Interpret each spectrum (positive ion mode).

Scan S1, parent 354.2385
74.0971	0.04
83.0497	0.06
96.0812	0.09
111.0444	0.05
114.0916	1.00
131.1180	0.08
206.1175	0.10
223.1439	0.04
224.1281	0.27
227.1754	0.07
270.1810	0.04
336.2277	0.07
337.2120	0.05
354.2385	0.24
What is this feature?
Ion formula C18H32N3O4+; adduct and structure open. (p = 0.99). Eluted at 3.4 min.
Peak formulas, by exact mass: m/z 74.0971 C4H12N+ | m/z 83.0497 C5H7O+ | m/z 96.0812 C6H10N+ | m/z 111.0444 C6H7O2+ | m/z 114.0916 C6H12NO+ | m/z 131.1180 C6H15N2O+ | m/z 206.1175 C12H16NO2+ (loss of C6H16N2O2) | m/z 224.1281 C12H18NO3+ (loss of C6H14N2O) | m/z 227.1754 C12H23N2O2+ (loss of C6H9NO2) | m/z 270.1810 C13H24N3O3+ (loss of C5H8O) | m/z 354.2385 C18H32N3O4+ precursor

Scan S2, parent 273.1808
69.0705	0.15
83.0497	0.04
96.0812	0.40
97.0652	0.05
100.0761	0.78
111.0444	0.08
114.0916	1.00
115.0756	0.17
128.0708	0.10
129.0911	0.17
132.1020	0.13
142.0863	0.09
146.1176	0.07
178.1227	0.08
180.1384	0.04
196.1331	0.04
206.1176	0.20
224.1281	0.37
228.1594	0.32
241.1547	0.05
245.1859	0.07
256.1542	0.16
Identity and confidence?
Ion formula C13H25N2O4+; adduct and structure open. (p = 1.00). Eluted at 3.4 min.
Peak formulas, by exact mass: m/z 69.0705 C5H9+ | m/z 96.0812 C6H10N+ (loss of C7H15NO4) | m/z 97.0652 C6H9O+ (loss of C7H16N2O3) | m/z 100.0761 C5H10NO+ (loss of C8H15NO3) | m/z 111.0444 C6H7O2+ (loss of C7H18N2O2) | m/z 114.0916 C6H12NO+ (loss of C7H13NO3) | m/z 115.0756 C6H11O2+ (loss of C7H14N2O2) | m/z 128.0708 C6H10NO2+ (loss of C7H15NO2) | m/z 129.0911 C7H13O2+ (loss of C6H12N2O2) | m/z 132.1020 C6H14NO2+ (loss of C7H11NO2) | m/z 142.0863 C7H12NO2+ (loss of C6H13NO2) | m/z 146.1176 C7H16NO2+ (loss of C6H9NO2) | m/z 178.1227 C11H16NO+ (loss of C2H9NO3) | m/z 196.1331 C11H18NO2+ (loss of C2H7NO2) | m/z 206.1176 C12H16NO2+ (loss of CH9NO2) | m/z 224.1281 C12H18NO3+ (loss of CH7NO) | m/z 228.1594 C12H22NO3+ (loss of CH3NO) | m/z 241.1547 C12H21N2O3+ (loss of CH4O) | m/z 245.1859 C12H25N2O3+ (loss of CO) | m/z 256.1542 C13H22NO4+ (loss of NH3)

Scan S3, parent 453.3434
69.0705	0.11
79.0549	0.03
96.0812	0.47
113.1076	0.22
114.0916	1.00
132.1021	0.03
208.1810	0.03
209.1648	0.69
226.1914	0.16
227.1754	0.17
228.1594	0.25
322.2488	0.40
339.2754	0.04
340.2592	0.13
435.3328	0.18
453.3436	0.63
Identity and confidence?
Ion formula C24H45N4O4+; adduct and structure open. Class: Lactams. (p = 0.99). Eluted at 3.4 min.
Peak formulas, by exact mass: m/z 69.0705 C5H9+ | m/z 96.0812 C6H10N+ | m/z 113.1076 C6H13N2+ | m/z 114.0916 C6H12NO+ | m/z 209.1648 C12H21N2O+ | m/z 226.1914 C12H24N3O+ | m/z 227.1754 C12H23N2O2+ | m/z 228.1594 C12H22NO3+ | m/z 322.2488 C18H32N3O2+ (loss of C6H13NO2) | m/z 453.3436 C24H45N4O4+ precursor

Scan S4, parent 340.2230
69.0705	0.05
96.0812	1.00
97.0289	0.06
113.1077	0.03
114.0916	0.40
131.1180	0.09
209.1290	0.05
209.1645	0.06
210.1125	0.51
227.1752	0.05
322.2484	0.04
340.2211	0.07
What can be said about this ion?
Ion formula C17H30N3O4+; adduct and structure open. (p = 0.96). Eluted at 3.4 min.
Peak formulas, by exact mass: m/z 69.0705 C5H9+ | m/z 96.0812 C6H10N+ | m/z 97.0289 C5H5O2+ | m/z 114.0916 C6H12NO+ | m/z 131.1180 C6H15N2O+ | m/z 209.1290 C11H17N2O2+ (loss of C6H13NO2) | m/z 209.1645 C12H21N2O+ (loss of C5H9NO3) | m/z 210.1125 C11H16NO3+ (loss of C6H14N2O) | m/z 227.1752 C12H23N2O2+ (loss of C5H7NO2) | m/z 340.2211 C17H30N3O4+ precursor

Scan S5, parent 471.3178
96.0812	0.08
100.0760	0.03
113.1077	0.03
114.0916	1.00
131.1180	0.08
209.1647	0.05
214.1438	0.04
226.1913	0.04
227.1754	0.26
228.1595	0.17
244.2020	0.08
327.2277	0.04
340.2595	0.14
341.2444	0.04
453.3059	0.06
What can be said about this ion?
Ion C23H43N4O6+, likely [M+H]+ of C23H42N4O6; structure open. Class: Fatty Acyls. (p = 0.90). Eluted at 3.4 min.
Candidates for C23H42N4O6 [M+H]+, with the chance of each: NC(=O)CCCCCNC(=O)CCCCCNC(=O)CCCCCNC(=O)CCCC(=O)O (in silico) 10% | other 90%
Peak formulas, by exact mass: m/z 96.0812 C6H10N+ | m/z 114.0916 C6H12NO+ | m/z 131.1180 C6H15N2O+ | m/z 209.1647 C12H21N2O+ | m/z 214.1438 C11H20NO3+ | m/z 226.1913 C12H24N3O+ | m/z 227.1754 C12H23N2O2+ | m/z 228.1595 C12H22NO3+ | m/z 244.2020 C12H26N3O2+ | m/z 327.2277 C17H31N2O4+ (loss of C6H12N2O2) | m/z 340.2595 C18H34N3O3+ (loss of C5H9NO3) | m/z 341.2444 C18H33N2O4+ (loss of C5H10N2O2)

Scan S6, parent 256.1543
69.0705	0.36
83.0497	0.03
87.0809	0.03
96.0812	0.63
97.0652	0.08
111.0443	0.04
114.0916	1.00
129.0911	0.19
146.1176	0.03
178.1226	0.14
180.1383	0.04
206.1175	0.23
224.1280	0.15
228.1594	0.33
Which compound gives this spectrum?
Ion formula C13H22NO4+; adduct and structure open. Class: Fatty Acyls. (p = 1.00). Eluted at 3.4 min.
Peak formulas, by exact mass: m/z 69.0705 C5H9+ (loss of C8H13NO4) | m/z 96.0812 C6H10N+ (loss of C7H12O4) | m/z 97.0652 C6H9O+ (loss of C7H13NO3) | m/z 114.0916 C6H12NO+ (loss of C7H10O3) | m/z 129.0911 C7H13O2+ (loss of C6H9NO2) | m/z 178.1226 C11H16NO+ (loss of C2H6O3) | m/z 180.1383 C11H18NO+ (loss of C2H4O3) | m/z 206.1175 C12H16NO2+ (loss of CH6O2) | m/z 224.1280 C12H18NO3+ (loss of CH4O) | m/z 228.1594 C12H22NO3+ (loss of CO)

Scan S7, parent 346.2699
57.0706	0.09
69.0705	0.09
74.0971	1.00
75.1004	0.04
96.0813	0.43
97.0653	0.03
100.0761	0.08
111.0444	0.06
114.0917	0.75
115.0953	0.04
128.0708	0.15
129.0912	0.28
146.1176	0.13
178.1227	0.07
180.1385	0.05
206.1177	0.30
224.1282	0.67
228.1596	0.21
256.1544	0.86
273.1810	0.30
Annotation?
Ion formula C17H36N3O4+; adduct and structure open. Another ion of the same compound would help confirm this. (p = 0.93). Eluted at 3.4 min.
Peak formulas, by exact mass: m/z 57.0706 C4H9+ | m/z 69.0705 C5H9+ | m/z 74.0971 C4H12N+ | m/z 96.0813 C6H10N+ | m/z 100.0761 C5H10NO+ | m/z 111.0444 C6H7O2+ | m/z 114.0917 C6H12NO+ | m/z 128.0708 C6H10NO2+ | m/z 129.0912 C7H13O2+ | m/z 146.1176 C7H16NO2+ | m/z 178.1227 C11H16NO+ (loss of C6H20N2O3) | m/z 180.1385 C11H18NO+ (loss of C6H18N2O3) | m/z 228.1596 C12H22NO3+ (loss of C5H14N2O) | m/z 273.1810 C13H25N2O4+ (loss of C4H11N)

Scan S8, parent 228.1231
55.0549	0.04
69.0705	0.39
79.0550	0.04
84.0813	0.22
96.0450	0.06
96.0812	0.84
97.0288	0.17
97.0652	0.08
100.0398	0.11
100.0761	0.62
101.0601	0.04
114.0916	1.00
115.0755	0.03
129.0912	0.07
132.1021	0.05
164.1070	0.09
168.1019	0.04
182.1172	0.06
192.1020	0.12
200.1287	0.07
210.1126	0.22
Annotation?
Ion formula C11H18NO4+; adduct and structure open. (p = 1.00). Eluted at 3.4 min.
Peak formulas, by exact mass: m/z 55.0549 C4H7+ (loss of C7H11NO4) | m/z 69.0705 C5H9+ (loss of C6H9NO4) | m/z 84.0813 C5H10N+ (loss of C6H8O4) | m/z 96.0450 C5H6NO+ (loss of C6H12O3) | m/z 96.0812 C6H10N+ (loss of C5H8O4) | m/z 97.0288 C5H5O2+ (loss of C6H13NO2) | m/z 97.0652 C6H9O+ (loss of C5H9NO3) | m/z 100.0398 C4H6NO2+ (loss of C7H12O2) | m/z 100.0761 C5H10NO+ (loss of C6H8O3) | m/z 101.0601 C5H9O2+ (loss of C6H9NO2) | m/z 114.0916 C6H12NO+ (loss of C5H6O3) | m/z 129.0912 C7H13O2+ (loss of C4H5NO2) | m/z 132.1021 C6H14NO2+ (loss of C5H4O2) | m/z 164.1070 C10H14NO+ (loss of CH2O2 + H2O) | m/z 182.1172 C10H16NO2+ (loss of CH2O2) | m/z 192.1020 C11H14NO2+ (loss of 2 H2O) | m/z 200.1287 C10H18NO3+ (loss of CO) | m/z 210.1126 C11H16NO3+ (loss of H2O)

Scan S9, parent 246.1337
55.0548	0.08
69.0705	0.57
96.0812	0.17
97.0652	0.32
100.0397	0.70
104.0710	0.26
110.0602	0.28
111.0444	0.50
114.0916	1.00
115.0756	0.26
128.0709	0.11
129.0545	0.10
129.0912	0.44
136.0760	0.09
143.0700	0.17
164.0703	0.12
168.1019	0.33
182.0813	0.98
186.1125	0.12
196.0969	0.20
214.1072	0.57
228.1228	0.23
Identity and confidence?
Ion C11H20NO5+, likely [M+H]+ of C11H19NO5; structure open. (p = 0.98). Eluted at 3.5 min.
Peak formulas, by exact mass: m/z 55.0548 C4H7+ (loss of C7H13NO5) | m/z 69.0705 C5H9+ (loss of C6H11NO5) | m/z 96.0812 C6H10N+ (loss of C5H10O5) | m/z 97.0652 C6H9O+ (loss of C5H11NO4) | m/z 100.0397 C4H6NO2+ (loss of C7H14O3) | m/z 104.0710 C4H10NO2+ (loss of C7H10O3) | m/z 110.0602 C6H8NO+ (loss of C5H12O4) | m/z 111.0444 C6H7O2+ (loss of C5H13NO3) | m/z 114.0916 C6H12NO+ (loss of C5H8O4) | m/z 115.0756 C6H11O2+ (loss of C5H9NO3) | m/z 128.0709 C6H10NO2+ (loss of C5H10O3) | m/z 129.0545 C6H9O3+ (loss of C5H11NO2) | m/z 129.0912 C7H13O2+ (loss of C4H7NO3) | m/z 136.0760 C8H10NO+ (loss of C3H10O4) | m/z 143.0700 C7H11O3+ (loss of C4H9NO2) | m/z 164.0703 C9H10NO2+ (loss of C2H10O3) | m/z 168.1019 C9H14NO2+ (loss of C2H6O3) | m/z 182.0813 C9H12NO3+ (loss of C2H8O2) | m/z 186.1125 C9H16NO3+ (loss of C2H4O2) | m/z 196.0969 C10H14NO3+ (loss of CH6O2) | m/z 214.1072 C10H16NO4+ (loss of CH4O) | m/z 228.1228 C11H18NO4+ (loss of H2O)

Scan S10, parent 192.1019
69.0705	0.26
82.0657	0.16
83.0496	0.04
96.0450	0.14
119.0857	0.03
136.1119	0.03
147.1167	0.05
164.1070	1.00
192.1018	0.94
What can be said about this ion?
Ion formula C11H14NO2+; adduct and structure open. (p = 1.00). Eluted at 3.5 min.
Peak formulas, by exact mass: m/z 69.0705 C5H9+ (loss of C6H5NO2) | m/z 82.0657 C5H8N+ (loss of C6H6O2) | m/z 96.0450 C5H6NO+ (loss of C6H8O) | m/z 164.1070 C10H14NO+ (loss of CO) | m/z 192.1018 C11H14NO2+ precursor

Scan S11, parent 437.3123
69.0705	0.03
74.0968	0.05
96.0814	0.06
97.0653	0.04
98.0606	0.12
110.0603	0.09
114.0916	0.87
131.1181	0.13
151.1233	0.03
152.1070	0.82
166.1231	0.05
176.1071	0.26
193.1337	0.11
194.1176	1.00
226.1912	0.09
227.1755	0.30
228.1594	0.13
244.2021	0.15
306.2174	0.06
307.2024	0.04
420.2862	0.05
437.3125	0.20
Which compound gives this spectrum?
Ion C23H41N4O4+, likely [M+H]+ of C23H40N4O4; structure open. (p = 0.75). Eluted at 3.5 min.
Peak formulas, by exact mass: m/z 74.0968 C4H12N+ | m/z 96.0814 C6H10N+ | m/z 97.0653 C6H9O+ | m/z 98.0606 C5H8NO+ | m/z 110.0603 C6H8NO+ | m/z 114.0916 C6H12NO+ | m/z 131.1181 C6H15N2O+ | m/z 152.1070 C9H14NO+ | m/z 166.1231 C10H16NO+ | m/z 176.1071 C11H14NO+ | m/z 193.1337 C11H17N2O+ | m/z 194.1176 C11H16NO2+ | m/z 226.1912 C12H24N3O+ | m/z 227.1755 C12H23N2O2+ | m/z 228.1594 C12H22NO3+ | m/z 244.2021 C12H26N3O2+ (loss of C11H15NO2) | m/z 420.2862 C23H38N3O4+ (loss of NH3) | m/z 437.3125 C23H41N4O4+ precursor

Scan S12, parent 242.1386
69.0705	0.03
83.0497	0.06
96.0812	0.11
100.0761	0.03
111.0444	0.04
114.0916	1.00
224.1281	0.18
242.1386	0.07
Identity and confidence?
Ion formula C12H20NO4+; adduct and structure open. (p = 1.00). Eluted at 3.5 min.
Peak formulas, by exact mass: m/z 83.0497 C5H7O+ (loss of C7H13NO3) | m/z 96.0812 C6H10N+ (loss of C6H10O4) | m/z 114.0916 C6H12NO+ (loss of C6H8O3) | m/z 224.1281 C12H18NO3+ (loss of H2O) | m/z 242.1386 C12H20NO4+ precursor

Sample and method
Source given for the study: environmental samples
MS platform: Q Exactive HF
Preparation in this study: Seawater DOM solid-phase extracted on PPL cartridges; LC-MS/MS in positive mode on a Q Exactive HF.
Sample: setting: incubation experiment E1; material: seawater dissolved organic matter; extract: PPL solid-phase extraction; method: LC-MS/MS positive mode, Q Exactive HF
Project: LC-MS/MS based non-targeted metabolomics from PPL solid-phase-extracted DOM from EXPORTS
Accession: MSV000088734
